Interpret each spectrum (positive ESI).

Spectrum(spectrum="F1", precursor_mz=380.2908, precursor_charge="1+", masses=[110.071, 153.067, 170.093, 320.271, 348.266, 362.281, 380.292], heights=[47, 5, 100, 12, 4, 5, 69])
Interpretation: Likely formula C21H37N3O3 ([M+H]+, ion C21H38N3O3+). Class: Carboxylic acids and derivatives. (p = 0.90). tR 7.0 min.
Structure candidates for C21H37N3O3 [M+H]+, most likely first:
46% CCCCCCCCCCCCCC(=O)NC(Cc1cnc[nH]1)C(=O)OC
4% CCCCCCCCCCC(=O)NC(Cc1cnc[nH]1)C(=O)OCCCC
50% not listed
Assigned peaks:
m/z 380.292 C21H38N3O3+ (precursor)
m/z 362.281 C21H36N3O2+ (loss of H2O)
m/z 320.271 C19H34N3O+ (loss of C2H4O2)
m/z 170.093 C7H12N3O2+
m/z 153.067 C7H9N2O2+
m/z 110.071 C5H8N3+

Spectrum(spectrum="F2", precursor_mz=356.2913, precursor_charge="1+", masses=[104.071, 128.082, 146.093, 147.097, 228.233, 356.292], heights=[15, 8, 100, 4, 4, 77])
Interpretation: Likely formula C19H37N3O3 ([M+H]+, ion C19H38N3O3+). (p = 0.98). tR 8.1 min.
Structure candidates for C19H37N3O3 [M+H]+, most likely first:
15% CCCCCCCCCCCCCC(=O)NC(=N)N(C)CC(=O)OC (in silico)
85% not listed
Assigned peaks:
m/z 356.292 C19H38N3O3+ (precursor)
m/z 228.233 C14H30NO+
m/z 146.093 C5H12N3O2+
m/z 128.082 C5H10N3O+
m/z 104.071 C4H10NO2+

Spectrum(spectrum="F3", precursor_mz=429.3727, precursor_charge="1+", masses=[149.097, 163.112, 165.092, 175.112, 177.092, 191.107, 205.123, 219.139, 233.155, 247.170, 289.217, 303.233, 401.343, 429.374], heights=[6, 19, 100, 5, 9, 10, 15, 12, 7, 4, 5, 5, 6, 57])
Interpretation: Ion formula C29H49O2+; adduct and structure open. (p = 0.99). tR 15.9 min.
Assigned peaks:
m/z 429.374 C29H49O2+ (precursor)
m/z 401.343 C27H45O2+ (loss of C2H4)
m/z 303.233 C20H31O2+
m/z 289.217 C19H29O2+
m/z 247.170 C16H23O2+
m/z 233.155 C15H21O2+
m/z 219.139 C14H19O2+
m/z 205.123 C13H17O2+
m/z 191.107 C12H15O2+
m/z 177.092 C11H13O2+
m/z 175.112 C12H15O+
m/z 165.092 C10H13O2+
m/z 163.112 C11H15O+
m/z 149.097 C10H13O+

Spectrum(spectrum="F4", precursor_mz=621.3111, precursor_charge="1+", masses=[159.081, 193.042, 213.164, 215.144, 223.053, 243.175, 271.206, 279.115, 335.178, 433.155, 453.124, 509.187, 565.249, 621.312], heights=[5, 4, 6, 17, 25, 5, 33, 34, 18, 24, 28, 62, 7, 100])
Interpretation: Likely formula C33H50O7P2 ([M+H]+, ion C33H51O7P2+). Class: Benzene and substituted derivatives. (p = 0.96). tR 12.4 min.
Structure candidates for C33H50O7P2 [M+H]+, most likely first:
30% CC(C)(C)c1ccc(OP2OCC3(CO2)COP(=O)(Oc2ccc(C(C)(C)C)cc2C(C)(C)C)OC3)c(C(C)(C)C)c1
4% CC(C)(C)c1ccc(OP2(=O)OCC3(CO2)COP(=O)(c2ccc(C(C)(C)C)cc2C(C)(C)C)OC3)c(C(C)(C)C)c1 (in silico)
66% not listed
Assigned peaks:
m/z 621.312 C33H51O7P2+ (precursor)
m/z 565.249 C29H43O7P2+ (loss of C4H8)
m/z 509.187 C25H35O7P2+
m/z 453.124 C21H27O7P2+
m/z 433.155 C19H31O7P2+
m/z 335.178 C19H28O3P+
m/z 279.115 C15H20O3P+
m/z 271.206 C19H27O+
m/z 243.175 C17H23O+
m/z 223.053 C11H12O3P+
m/z 215.144 C15H19O+
m/z 213.164 C16H21+
m/z 159.081 C11H11O+

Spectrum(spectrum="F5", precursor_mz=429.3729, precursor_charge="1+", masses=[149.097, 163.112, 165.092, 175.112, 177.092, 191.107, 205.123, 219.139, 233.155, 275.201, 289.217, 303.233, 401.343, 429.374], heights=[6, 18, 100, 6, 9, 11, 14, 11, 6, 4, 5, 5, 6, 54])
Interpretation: Ion formula C29H49O2+; adduct and structure open. Class: Prenol lipids. (p = 0.99). tR 19.1 min.
Assigned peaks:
m/z 429.374 C29H49O2+ (precursor)
m/z 401.343 C27H45O2+ (loss of C2H4)
m/z 303.233 C20H31O2+
m/z 289.217 C19H29O2+
m/z 275.201 C18H27O2+
m/z 233.155 C15H21O2+
m/z 219.139 C14H19O2+
m/z 205.123 C13H17O2+
m/z 191.107 C12H15O2+
m/z 177.092 C11H13O2+
m/z 175.112 C12H15O+
m/z 165.092 C10H13O2+
m/z 163.112 C11H15O+
m/z 149.097 C10H13O+

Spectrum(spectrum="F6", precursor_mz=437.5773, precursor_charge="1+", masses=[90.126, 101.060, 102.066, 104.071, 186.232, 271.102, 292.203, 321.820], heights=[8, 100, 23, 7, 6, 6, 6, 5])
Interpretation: No annotation. tR 14.6 min.

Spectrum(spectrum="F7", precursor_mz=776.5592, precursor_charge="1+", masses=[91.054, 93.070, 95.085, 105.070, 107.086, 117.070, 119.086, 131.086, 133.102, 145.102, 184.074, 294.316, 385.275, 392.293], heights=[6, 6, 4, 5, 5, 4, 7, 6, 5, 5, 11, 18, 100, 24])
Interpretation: Ion formula C45H79NO7P+; adduct and structure open. Class: Glycerophospholipids. (p = 1.00). tR 21.4 min.
Assigned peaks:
m/z 392.293 C20H43NO4P+
m/z 385.275 C25H37O3+
m/z 294.316 C20H40N+
m/z 184.074 C5H15NO4P+
m/z 145.102 C11H13+
m/z 133.102 C10H13+
m/z 131.086 C10H11+
m/z 119.086 C9H11+
m/z 107.086 C8H11+
m/z 105.070 C8H9+
m/z 95.085 C7H11+
m/z 93.070 C7H9+
m/z 91.054 C7H7+

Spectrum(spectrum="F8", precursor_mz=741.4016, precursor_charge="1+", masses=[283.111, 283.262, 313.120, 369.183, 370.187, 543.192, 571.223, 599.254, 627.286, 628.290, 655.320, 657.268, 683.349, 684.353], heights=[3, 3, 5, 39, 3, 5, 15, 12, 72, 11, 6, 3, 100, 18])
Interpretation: Formula C39H49FN10O4 ([M+H]+), rings plus double bonds: 20. No structure assigned. tR 8.5 min.
Assigned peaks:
m/z 683.349 C37H44FN8O4+ (loss of C2H6N2)
m/z 627.286 C33H36FN8O4+
m/z 599.254 C31H32FN8O4+
m/z 571.223 C29H28FN8O4+
m/z 543.192 C27H24FN8O4+

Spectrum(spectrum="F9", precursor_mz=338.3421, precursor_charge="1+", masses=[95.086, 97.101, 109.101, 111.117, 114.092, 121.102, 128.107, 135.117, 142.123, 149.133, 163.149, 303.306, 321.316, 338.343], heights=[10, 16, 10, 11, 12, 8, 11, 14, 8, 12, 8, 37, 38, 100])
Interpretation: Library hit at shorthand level: FA 22:1 amide | C22H43NO | [M+H]+. tR 13.8 min.
Assigned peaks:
m/z 338.343 C22H44NO+ (precursor)
m/z 321.316 C22H41O+ (loss of NH3)
m/z 303.306 C22H39+ (loss of H2O + NH3)
m/z 163.149 C12H19+
m/z 149.133 C11H17+
m/z 142.123 C8H16NO+
m/z 135.117 C10H15+
m/z 128.107 C7H14NO+
m/z 121.102 C9H13+
m/z 114.092 C6H12NO+
m/z 111.117 C8H15+
m/z 109.101 C8H13+
m/z 97.101 C7H13+

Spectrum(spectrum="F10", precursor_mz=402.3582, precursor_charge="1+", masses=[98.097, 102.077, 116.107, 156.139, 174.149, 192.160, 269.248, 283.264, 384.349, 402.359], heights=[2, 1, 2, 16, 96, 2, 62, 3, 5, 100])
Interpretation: Likely formula C23H47NO4 ([M+H]+, ion C23H48NO4+). (p = 0.98). tR 10.3 min.
Assigned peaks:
m/z 402.359 C23H48NO4+ (precursor)
m/z 384.349 C23H46NO3+ (loss of H2O)
m/z 269.248 C17H33O2+
m/z 174.149 C9H20NO2+
m/z 156.139 C9H18NO+

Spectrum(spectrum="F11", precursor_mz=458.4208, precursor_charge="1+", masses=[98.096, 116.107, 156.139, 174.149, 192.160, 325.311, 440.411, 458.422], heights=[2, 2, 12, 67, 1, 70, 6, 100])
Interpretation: Likely formula C27H55NO4 ([M+H]+, ion C27H56NO4+). (p = 0.94). tR 14.9 min.
Structure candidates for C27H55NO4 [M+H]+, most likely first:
10% CCCCCCCCCCCCCCCCCC(=O)OC(C)CN(CC(C)O)CC(C)O (in silico)
90% not listed
Assigned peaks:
m/z 458.422 C27H56NO4+ (precursor)
m/z 440.411 C27H54NO3+ (loss of H2O)
m/z 325.311 C21H41O2+
m/z 174.149 C9H20NO2+
m/z 156.139 C9H18NO+

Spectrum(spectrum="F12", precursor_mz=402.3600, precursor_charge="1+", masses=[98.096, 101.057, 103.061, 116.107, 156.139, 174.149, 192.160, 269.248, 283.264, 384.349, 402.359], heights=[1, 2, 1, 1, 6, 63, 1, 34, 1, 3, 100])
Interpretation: Likely formula C23H47NO4 ([M+H]+, ion C23H48NO4+). (p = 0.98). tR 10.5 min.
Assigned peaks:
m/z 402.359 C23H48NO4+ (precursor)
m/z 384.349 C23H46NO3+ (loss of H2O)
m/z 269.248 C17H33O2+
m/z 174.149 C9H20NO2+
m/z 156.139 C9H18NO+

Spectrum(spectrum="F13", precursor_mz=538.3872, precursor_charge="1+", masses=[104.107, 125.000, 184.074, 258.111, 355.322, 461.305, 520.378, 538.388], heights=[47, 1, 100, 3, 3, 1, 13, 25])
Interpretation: LPC 19:0, C27H56NO7P, [M+H]+; lysophosphatidylcholine by its class-specific fragments. tR 10.1 min.
Assigned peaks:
m/z 538.388 C27H57NO7P+ (precursor)
m/z 520.378 C27H55NO6P+ (loss of H2O)
m/z 184.074 C5H15NO4P+
m/z 104.107 C5H14NO+

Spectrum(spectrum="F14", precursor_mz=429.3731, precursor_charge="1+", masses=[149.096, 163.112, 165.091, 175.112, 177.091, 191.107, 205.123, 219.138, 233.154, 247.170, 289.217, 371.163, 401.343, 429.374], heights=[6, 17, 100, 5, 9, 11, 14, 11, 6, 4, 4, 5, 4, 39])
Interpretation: Ion formula C29H49O2+; adduct and structure open. Class: Prenol lipids. (p = 0.99). tR 16.0 min.
Assigned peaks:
m/z 429.374 C29H49O2+ (precursor)
m/z 401.343 C27H45O2+ (loss of C2H4)
m/z 289.217 C19H29O2+
m/z 247.170 C16H23O2+
m/z 233.154 C15H21O2+
m/z 219.138 C14H19O2+
m/z 205.123 C13H17O2+
m/z 191.107 C12H15O2+
m/z 177.091 C11H13O2+
m/z 175.112 C12H15O+
m/z 165.091 C10H13O2+
m/z 163.112 C11H15O+
m/z 149.096 C10H13O+

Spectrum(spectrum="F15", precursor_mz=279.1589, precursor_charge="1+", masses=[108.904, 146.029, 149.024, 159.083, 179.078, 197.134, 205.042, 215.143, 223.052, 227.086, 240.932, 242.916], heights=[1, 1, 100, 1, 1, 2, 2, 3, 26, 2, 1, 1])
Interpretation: Likely formula C16H22O4 ([M+H]+, ion C16H23O4+). (p = 0.99). tR 20.5 min.
Structure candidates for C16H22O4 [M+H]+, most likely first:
30% Dibutyl phthalate, CCCCOC(=O)c1ccccc1C(=O)OCCCC
9% Diisobutyl phthalate, CC(C)COC(=O)c1ccccc1C(=O)OCC(C)C
4% Octyl hydrogen phthalate, CCCCCCCCOC(=O)c1ccccc1C(=O)O
57% not listed
Assigned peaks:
m/z 149.024 C8H5O3+

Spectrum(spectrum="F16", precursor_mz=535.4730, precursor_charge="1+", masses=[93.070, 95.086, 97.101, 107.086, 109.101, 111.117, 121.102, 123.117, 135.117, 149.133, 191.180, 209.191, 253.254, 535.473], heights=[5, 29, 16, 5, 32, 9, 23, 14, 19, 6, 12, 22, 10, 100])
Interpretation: Ion formula C34H63O4+; adduct and structure open. Class: Glycerolipids. (p = 0.95). tR 13.7 min.
Assigned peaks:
m/z 535.473 C34H63O4+ (precursor)
m/z 253.254 C17H33O+
m/z 209.191 C14H25O+
m/z 191.180 C14H23+
m/z 149.133 C11H17+
m/z 135.117 C10H15+
m/z 123.117 C9H15+
m/z 121.102 C9H13+
m/z 111.117 C8H15+
m/z 109.101 C8H13+
m/z 107.086 C8H11+
m/z 97.101 C7H13+
m/z 95.086 C7H11+
m/z 93.070 C7H9+

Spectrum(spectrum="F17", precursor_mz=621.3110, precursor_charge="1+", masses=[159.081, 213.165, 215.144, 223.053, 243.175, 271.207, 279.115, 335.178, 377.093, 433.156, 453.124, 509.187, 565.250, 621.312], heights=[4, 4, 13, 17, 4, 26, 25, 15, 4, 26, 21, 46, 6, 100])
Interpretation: Likely formula C33H50O7P2 ([M+H]+, ion C33H51O7P2+). Class: Benzene and substituted derivatives. (p = 0.96). tR 12.1 min.
Structure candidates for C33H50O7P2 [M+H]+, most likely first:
30% CC(C)(C)c1ccc(OP2OCC3(CO2)COP(=O)(Oc2ccc(C(C)(C)C)cc2C(C)(C)C)OC3)c(C(C)(C)C)c1
4% CC(C)(C)c1ccc(OP2(=O)OCC3(CO2)COP(=O)(c2ccc(C(C)(C)C)cc2C(C)(C)C)OC3)c(C(C)(C)C)c1 (in silico)
66% not listed
Assigned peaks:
m/z 621.312 C33H51O7P2+ (precursor)
m/z 565.250 C29H43O7P2+ (loss of C4H8)
m/z 509.187 C25H35O7P2+
m/z 453.124 C21H27O7P2+
m/z 433.156 C19H31O7P2+
m/z 377.093 C15H23O7P2+
m/z 335.178 C19H28O3P+
m/z 279.115 C15H20O3P+
m/z 271.207 C19H27O+
m/z 243.175 C17H23O+
m/z 223.053 C11H12O3P+
m/z 215.144 C15H19O+
m/z 213.165 C16H21+
m/z 159.081 C11H11O+

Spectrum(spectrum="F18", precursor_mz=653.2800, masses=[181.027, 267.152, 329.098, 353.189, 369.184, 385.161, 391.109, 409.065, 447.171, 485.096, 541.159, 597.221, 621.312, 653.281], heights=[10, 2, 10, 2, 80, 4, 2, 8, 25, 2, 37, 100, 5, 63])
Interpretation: Not annotated. tR 9.8 min.

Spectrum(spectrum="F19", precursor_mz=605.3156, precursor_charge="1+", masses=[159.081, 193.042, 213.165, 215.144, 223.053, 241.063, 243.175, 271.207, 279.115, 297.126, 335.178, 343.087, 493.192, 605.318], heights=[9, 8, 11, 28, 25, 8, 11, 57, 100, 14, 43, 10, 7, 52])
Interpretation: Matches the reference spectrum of Bis (2,4-di-tert-butylphenyl) pentaerythritol diphosphite. Formula C33H50O6P2, ion [M+H]+, structure CC(C)(C)c1ccc(OP2OCC3(CO2)COP(Oc2ccc(C(C)(C)C)cc2C(C)(C)C)OC3)c(C(C)(C)C)c1. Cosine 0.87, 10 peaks. tR 20.3 min.
Assigned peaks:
m/z 605.318 C33H51O6P2+ (precursor)
m/z 335.178 C19H28O3P+
m/z 279.115 C15H20O3P+
m/z 271.207 C19H27O+
m/z 243.175 C17H23O+
m/z 223.053 C11H12O3P+
m/z 215.144 C15H19O+
m/z 213.165 C16H21+
m/z 159.081 C11H11O+

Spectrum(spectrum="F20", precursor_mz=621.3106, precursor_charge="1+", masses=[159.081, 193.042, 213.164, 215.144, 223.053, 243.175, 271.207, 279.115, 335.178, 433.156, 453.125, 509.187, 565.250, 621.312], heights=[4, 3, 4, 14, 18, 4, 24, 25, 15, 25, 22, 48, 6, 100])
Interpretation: Likely formula C33H50O7P2 ([M+H]+, ion C33H51O7P2+). (p = 0.96). tR 12.3 min.
Structure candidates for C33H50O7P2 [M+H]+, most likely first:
30% CC(C)(C)c1ccc(OP2OCC3(CO2)COP(=O)(Oc2ccc(C(C)(C)C)cc2C(C)(C)C)OC3)c(C(C)(C)C)c1
4% CC(C)(C)c1ccc(OP2(=O)OCC3(CO2)COP(=O)(c2ccc(C(C)(C)C)cc2C(C)(C)C)OC3)c(C(C)(C)C)c1 (in silico)
66% not listed
Assigned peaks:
m/z 621.312 C33H51O7P2+ (precursor)
m/z 565.250 C29H43O7P2+ (loss of C4H8)
m/z 509.187 C25H35O7P2+
m/z 453.125 C21H27O7P2+
m/z 433.156 C19H31O7P2+
m/z 335.178 C19H28O3P+
m/z 279.115 C15H20O3P+
m/z 271.207 C19H27O+
m/z 243.175 C17H23O+
m/z 223.053 C11H12O3P+
m/z 215.144 C15H19O+
m/z 213.164 C16H21+
m/z 159.081 C11H11O+

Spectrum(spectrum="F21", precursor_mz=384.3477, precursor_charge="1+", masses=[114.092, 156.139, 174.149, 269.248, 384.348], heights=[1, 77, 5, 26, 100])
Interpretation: Likely formula C23H45NO3 ([M+H]+, ion C23H46NO3+). (p = 0.90). tR 13.2 min.
Assigned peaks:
m/z 384.348 C23H46NO3+ (precursor)
m/z 269.248 C17H33O2+
m/z 174.149 C9H20NO2+
m/z 156.139 C9H18NO+

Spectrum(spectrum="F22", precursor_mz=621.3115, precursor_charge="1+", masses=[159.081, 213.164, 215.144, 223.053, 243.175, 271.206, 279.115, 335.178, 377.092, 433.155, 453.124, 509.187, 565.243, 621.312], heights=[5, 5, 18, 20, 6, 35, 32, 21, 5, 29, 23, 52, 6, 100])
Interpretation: Likely formula C33H50O7P2 ([M+H]+, ion C33H51O7P2+). Class: Benzene and substituted derivatives. (p = 0.96). tR 12.8 min.
Structure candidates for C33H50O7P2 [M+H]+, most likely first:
30% CC(C)(C)c1ccc(OP2OCC3(CO2)COP(=O)(Oc2ccc(C(C)(C)C)cc2C(C)(C)C)OC3)c(C(C)(C)C)c1
4% CC(C)(C)c1ccc(OP2(=O)OCC3(CO2)COP(=O)(c2ccc(C(C)(C)C)cc2C(C)(C)C)OC3)c(C(C)(C)C)c1 (in silico)
66% not listed
Assigned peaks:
m/z 621.312 C33H51O7P2+ (precursor)
m/z 509.187 C25H35O7P2+
m/z 453.124 C21H27O7P2+
m/z 433.155 C19H31O7P2+
m/z 377.092 C15H23O7P2+
m/z 335.178 C19H28O3P+
m/z 279.115 C15H20O3P+
m/z 271.206 C19H27O+
m/z 243.175 C17H23O+
m/z 223.053 C11H12O3P+
m/z 215.144 C15H19O+
m/z 213.164 C16H21+
m/z 159.081 C11H11O+

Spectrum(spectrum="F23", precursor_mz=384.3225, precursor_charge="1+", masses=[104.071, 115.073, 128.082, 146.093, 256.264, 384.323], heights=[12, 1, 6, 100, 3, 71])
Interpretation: Likely formula C21H41N3O3 ([M+H]+, ion C21H42N3O3+). Class: Carboxylic acids and derivatives. (p = 0.91). tR 10.1 min.
Structure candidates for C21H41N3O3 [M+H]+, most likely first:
15% CCCCCCCCCCCCCCCC(=O)NC(=N)N(C)CC(=O)OC (in silico)
85% not listed
Assigned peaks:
m/z 384.323 C21H42N3O3+ (precursor)
m/z 146.093 C5H12N3O2+
m/z 128.082 C5H10N3O+
m/z 104.071 C4H10NO2+

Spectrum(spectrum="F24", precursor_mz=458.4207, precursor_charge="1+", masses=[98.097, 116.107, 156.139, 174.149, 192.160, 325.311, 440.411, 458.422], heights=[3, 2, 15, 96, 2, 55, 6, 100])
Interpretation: Likely formula C27H55NO4 ([M+H]+, ion C27H56NO4+). Class: Fatty Acyls. (p = 0.94). tR 14.7 min.
Structure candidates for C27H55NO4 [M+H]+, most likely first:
10% CCCCCCCCCCCCCCCCCC(=O)OC(C)CN(CC(C)O)CC(C)O (in silico)
90% not listed
Assigned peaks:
m/z 458.422 C27H56NO4+ (precursor)
m/z 440.411 C27H54NO3+ (loss of H2O)
m/z 325.311 C21H41O2+
m/z 174.149 C9H20NO2+
m/z 156.139 C9H18NO+

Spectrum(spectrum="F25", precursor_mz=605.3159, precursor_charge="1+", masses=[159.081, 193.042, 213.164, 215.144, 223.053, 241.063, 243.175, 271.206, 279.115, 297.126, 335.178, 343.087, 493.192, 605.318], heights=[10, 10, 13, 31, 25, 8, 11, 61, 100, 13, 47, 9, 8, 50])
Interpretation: [M+H]+, C33H50O6P2, c1(C(C)(C)C)cc(C(C)(C)C)ccc1OP1OCC2(COP(Oc3ccc(C(C)(C)C)cc3C(C)(C)C)OC2)CO1, Bis (2,4-di-tert-butylphenyl) pentaerythritol diphosphite [level 2]. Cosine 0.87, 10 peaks. tR 20.6 min.
Assigned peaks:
m/z 605.318 C33H51O6P2+ (precursor)
m/z 335.178 C19H28O3P+
m/z 279.115 C15H20O3P+
m/z 271.206 C19H27O+
m/z 243.175 C17H23O+
m/z 223.053 C11H12O3P+
m/z 215.144 C15H19O+
m/z 213.164 C16H21+
m/z 159.081 C11H11O+

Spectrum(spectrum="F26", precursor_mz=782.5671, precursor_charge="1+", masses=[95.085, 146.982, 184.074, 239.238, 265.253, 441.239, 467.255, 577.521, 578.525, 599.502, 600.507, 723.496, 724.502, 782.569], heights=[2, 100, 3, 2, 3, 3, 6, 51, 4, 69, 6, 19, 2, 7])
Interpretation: Lipid PC 34:1 (C42H82NO8P, [M+Na]+); chains and positions are not fixed. (p = 0.97). tR 20.3 min.
Assigned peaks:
m/z 782.569 C42H82NNaO8P+ (precursor)
m/z 723.496 C39H73NaO8P+ (loss of C3H9N)
m/z 577.521 C37H69O4+
m/z 467.255 C23H41NaO6P+
m/z 146.982 C2H5NaO4P+

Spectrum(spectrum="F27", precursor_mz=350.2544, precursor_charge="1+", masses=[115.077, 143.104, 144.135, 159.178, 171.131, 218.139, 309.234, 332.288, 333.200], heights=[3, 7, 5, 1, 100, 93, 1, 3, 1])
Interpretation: Not annotated. tR 7.3 min.

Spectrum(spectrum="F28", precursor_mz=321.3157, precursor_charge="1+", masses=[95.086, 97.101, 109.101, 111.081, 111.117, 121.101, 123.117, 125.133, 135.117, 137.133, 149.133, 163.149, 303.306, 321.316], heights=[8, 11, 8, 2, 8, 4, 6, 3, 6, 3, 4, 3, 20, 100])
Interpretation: Level 3: related to the [M+H-H2O]+ ion of Lactobacillic acid, CCCCCCC1CC1CCCCCCCCCC(=O)O, with +C3H6 (+42.0470 Da). Ion formula C22H41O+. tR 13.9 min.
Assigned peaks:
m/z 321.316 C22H41O+ (precursor)
m/z 303.306 C22H39+ (loss of H2O)
m/z 163.149 C12H19+
m/z 149.133 C11H17+
m/z 137.133 C10H17+
m/z 135.117 C10H15+
m/z 125.133 C9H17+
m/z 123.117 C9H15+
m/z 121.101 C9H13+
m/z 111.117 C8H15+
m/z 111.081 C7H11O+
m/z 109.101 C8H13+
m/z 97.101 C7H13+
m/z 95.086 C7H11+

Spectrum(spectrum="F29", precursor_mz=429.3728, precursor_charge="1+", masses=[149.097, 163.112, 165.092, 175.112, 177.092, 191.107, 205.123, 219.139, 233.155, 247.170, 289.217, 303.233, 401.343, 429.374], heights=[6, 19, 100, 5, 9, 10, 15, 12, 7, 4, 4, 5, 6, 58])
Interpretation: Ion formula C29H49O2+; adduct and structure open. Class: Prenol lipids. (p = 0.99). tR 18.9 min.
Assigned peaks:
m/z 429.374 C29H49O2+ (precursor)
m/z 401.343 C27H45O2+ (loss of C2H4)
m/z 303.233 C20H31O2+
m/z 289.217 C19H29O2+
m/z 247.170 C16H23O2+
m/z 233.155 C15H21O2+
m/z 219.139 C14H19O2+
m/z 205.123 C13H17O2+
m/z 191.107 C12H15O2+
m/z 177.092 C11H13O2+
m/z 175.112 C12H15O+
m/z 165.092 C10H13O2+
m/z 163.112 C11H15O+
m/z 149.097 C10H13O+

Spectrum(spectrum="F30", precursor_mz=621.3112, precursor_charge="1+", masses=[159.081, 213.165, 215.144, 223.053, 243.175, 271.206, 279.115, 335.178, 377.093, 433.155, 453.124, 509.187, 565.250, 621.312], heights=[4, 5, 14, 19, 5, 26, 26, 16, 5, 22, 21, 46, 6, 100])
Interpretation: Likely formula C33H50O7P2 ([M+H]+, ion C33H51O7P2+). (p = 0.96). tR 12.6 min.
Structure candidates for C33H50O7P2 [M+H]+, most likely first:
30% CC(C)(C)c1ccc(OP2OCC3(CO2)COP(=O)(Oc2ccc(C(C)(C)C)cc2C(C)(C)C)OC3)c(C(C)(C)C)c1
4% CC(C)(C)c1ccc(OP2(=O)OCC3(CO2)COP(=O)(c2ccc(C(C)(C)C)cc2C(C)(C)C)OC3)c(C(C)(C)C)c1 (in silico)
66% not listed
Assigned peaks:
m/z 621.312 C33H51O7P2+ (precursor)
m/z 565.250 C29H43O7P2+ (loss of C4H8)
m/z 509.187 C25H35O7P2+
m/z 453.124 C21H27O7P2+
m/z 433.155 C19H31O7P2+
m/z 377.093 C15H23O7P2+
m/z 335.178 C19H28O3P+
m/z 279.115 C15H20O3P+
m/z 271.206 C19H27O+
m/z 243.175 C17H23O+
m/z 223.053 C11H12O3P+
m/z 215.144 C15H19O+
m/z 213.165 C16H21+
m/z 159.081 C11H11O+

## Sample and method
Sample origin: Homo sapiens
Acquired on: LTQ Velos ETD
Sample metadata: clinical group: reference population, no known metabolic disease; material: cerebrospinal fluid; method: LC-MS/MS lipidomics, positive mode
Data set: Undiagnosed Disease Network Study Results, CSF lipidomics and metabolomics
